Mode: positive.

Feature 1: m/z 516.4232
strong (>30%): 155.143 [C10H19O+] 299.220 [C17H31O4+] 327.251 [C19H35O4+] 355.281 [C21H39O4+] 383.315 [C23H43O4+]
medium (5-30%): 99.080 [C6H11O+] 127.111 [C8H15O+] 183.179 271.192 [C18H25NO+•] 300.223 328.257 356.287 377.262 405.293
Interpretation: Best ion formula, uncertain: C29H58NO6+. Observed at 10.7 min.

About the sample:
Source given for the study: food metagenome
Instrument: maXis
This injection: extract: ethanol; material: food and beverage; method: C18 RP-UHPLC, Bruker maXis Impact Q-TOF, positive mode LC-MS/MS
Title: Global Foodomics dataset 3500
MassIVE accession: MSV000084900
